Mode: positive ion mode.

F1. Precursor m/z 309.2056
67.9610; 5% / 119.0856; 4% <C9H11+> / 123.0805; 4% <C8H11O+> / 161.0958; 5% <C11H13O+>
245.1898; 11% <C17H25O+ (CH2O2 + H2O lost)> / 255.1732; 5% <C18H23O+ (3 H2O lost)> / 263.1999; 15% <C17H27O2+ (CH2O2 lost)> / 273.1841; 69% <C18H25O2+ (2 H2O lost)>
291.1947; 100% <C18H27O3+ (H2O lost)> / 309.2047; 12% <C18H29O4+ (precursor)>
Interpretation: Composition C18H29O4+; not identified further. Estimated probability 1.00. RT 10.5 min.

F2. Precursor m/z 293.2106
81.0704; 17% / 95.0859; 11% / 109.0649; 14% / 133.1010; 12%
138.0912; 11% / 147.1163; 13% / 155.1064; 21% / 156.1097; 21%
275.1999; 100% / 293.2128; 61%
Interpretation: Unassigned. RT 10.5 min.

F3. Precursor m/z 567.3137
51.0612; 4% / 141.0216; 4% / 160.9801; 4% / 166.9459; 4%
201.7886; 4% / 245.0625; 95% <C8H14NaO7+> / 275.1972; 7% <C16H28NaO2+> / 345.2390; 40% <C20H34NaO3+>
347.2548; 6% <C20H36NaO3+> / 567.3129; 100% <C28H48NaO10+ (precursor)>
Interpretation: Composition C28H48NaO10+; not identified further. Class: Prenol lipids. Estimated probability 0.92. RT 10.6 min.

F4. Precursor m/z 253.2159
69.0704; 59% <C5H9+> / 81.0703; 46% <C6H9+> / 83.0859; 59% <C6H11+> / 97.1014; 66% <C7H13+>
111.1169; 37% <C8H15+> / 121.1012; 42% <C9H13+> / 135.1166; 48% <C10H15+> / 217.1946; 74% <C16H25+ (2 H2O lost)>
235.2051; 66% <C16H27O+ (H2O lost)> / 253.2159; 100% <C16H29O2+ (precursor)>
Interpretation: Composition C16H29O2+; not identified further. Estimated probability 1.00. RT 10.7 min.

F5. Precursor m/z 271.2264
69.0704; 69% <C5H9+> / 81.0703; 33% <C6H9+> / 83.0859; 59% <C6H11+> / 95.0858; 44% <C7H11+>
97.1014; 100% <C7H13+> / 111.1169; 58% <C8H15+> / 135.1166; 39% <C10H15+> / 217.1946; 88% <C16H25+ (3 H2O lost)>
235.2052; 95% <C16H27O+ (2 H2O lost)> / 253.2154; 79% <C16H29O2+ (H2O lost)>
Interpretation: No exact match. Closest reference: 16-hydroxypalmitic acid, O=C(O)CCCCCCCCCCCCCCCO ([M+H]+ 273.2424), shifted by -2.0157 (-H2). Likely C16H30O3, observed as [M+H]+. Suggests two fewer hydrogens (one more ring or double bond). The formula is firmer than the structure. RT 10.7 min.

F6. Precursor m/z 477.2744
144.0803; 1% / 146.0598; 8% <C9H8NO+> / 188.0703; 32% <C11H10NO2+> / 272.2014; 1%
290.2108; 80% <C18H28NO2+> / 348.2166; 1% / 477.2739; 100% <C29H37N2O4+ (precursor)>
Interpretation: C29H37N2O4+; most likely C29H36N2O4 as [M+H]+. No structure assigned. Estimated probability 0.78. RT 10.8 min.

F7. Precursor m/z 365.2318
81.0704; 12% <C6H9+> / 119.0858; 15% <C9H11+> / 131.0856; 15% <C10H11+> / 143.0855; 12% <C11H11+>
145.1012; 15% <C11H13+> / 147.0802; 20% <C10H11O+> / 217.1581; 12% <C15H21O+> / 273.1844; 100% <C18H25O2+ (C3H8O3 lost)>
347.2209; 78% <C21H31O4+ (H2O lost)> / 365.2305; 76% <C21H33O5+ (precursor)>
Interpretation: Composition C21H33O5+; not identified further. Estimated probability 1.00. RT 10.8 min.

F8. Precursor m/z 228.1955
81.0702; 29% <C6H9+> / 83.0858; 39% <C6H11+> / 95.0858; 69% <C7H11+> / 97.1014; 31% <C7H13+>
109.1012; 58% <C8H13+> / 151.1479; 19% <C11H19+ (C2H7NO2 lost)> / 175.1478; 100% <C13H19+ (2 H2O + NH3 lost)> / 193.1583; 62% <C13H21O+ (H2O + NH3 lost)>
211.1688; 25% <C13H23O2+ (NH3 lost)> / 228.1952; 33% <C13H26NO2+ (precursor)>
Interpretation: Composition C13H26NO2+; not identified further. Class: Fatty Acyls. Estimated probability 1.00. RT 11.3 min.

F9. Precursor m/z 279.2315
67.0547; 41% <C5H7+> / 81.0703; 72% <C6H9+> / 95.0858; 76% <C7H11+> / 109.1012; 53% <C8H13+>
121.1014; 23% <C9H13+> / 123.1167; 27% <C9H15+> / 149.0231; 49% / 161.1323; 16% <C12H17+>
261.2211; 30% <C18H29O+ (H2O lost)> / 279.2313; 100% <C18H31O2+ (precursor)>
Interpretation: Composition C18H31O2+; not identified further. Estimated probability 1.00. RT 11.5 min.

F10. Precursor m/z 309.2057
57.0341; 6% / 81.0703; 14% <C6H9+> / 97.1014; 7% <C7H13+> / 119.0855; 11% <C9H11+>
125.0961; 8% <C8H13O+> / 147.0801; 9% <C10H11O+> / 189.1118; 8% <C9H17O4+> / 219.1375; 7%
273.1841; 26% <C18H25O2+ (2 H2O lost)> / 291.1947; 100% <C18H27O3+ (H2O lost)>
Interpretation: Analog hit: FA 18:2;O3 | [M+H-2H2O]+ | delta +15.9949 | +O. Ion formula C18H29O4+. The link is tentative. RT 11.5 min.

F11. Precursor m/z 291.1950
57.0341; 69% <C3H5O+> / 91.0545; 26% <C7H7+> / 109.0649; 30% <C7H9O+> / 117.0700; 27% <C9H9+>
131.0853; 27% <C10H11+> / 145.1010; 32% <C11H13+> / 147.0799; 33% <C10H11O+> / 217.1583; 71% <C15H21O+ (C3H6O2 lost)>
273.1844; 96% <C18H25O2+ (H2O lost)> / 291.1945; 100% <C18H27O3+ (precursor)>
Interpretation: Composition C18H27O3+; not identified further. Estimated probability 1.00. RT 11.7 min.

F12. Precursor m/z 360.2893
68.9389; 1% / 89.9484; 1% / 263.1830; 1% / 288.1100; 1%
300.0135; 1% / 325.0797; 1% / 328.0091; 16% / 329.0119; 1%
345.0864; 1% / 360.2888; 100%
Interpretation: Unassigned. RT 11.8 min.

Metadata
Source: Solanum
Instrument: Q Exactive Plus
Preparation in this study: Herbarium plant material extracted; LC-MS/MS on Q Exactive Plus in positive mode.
Material: herbarium plant specimen
Method: positive mode, Q Exactive Plus
Study: RFA Herbarium Solanum samples 2018
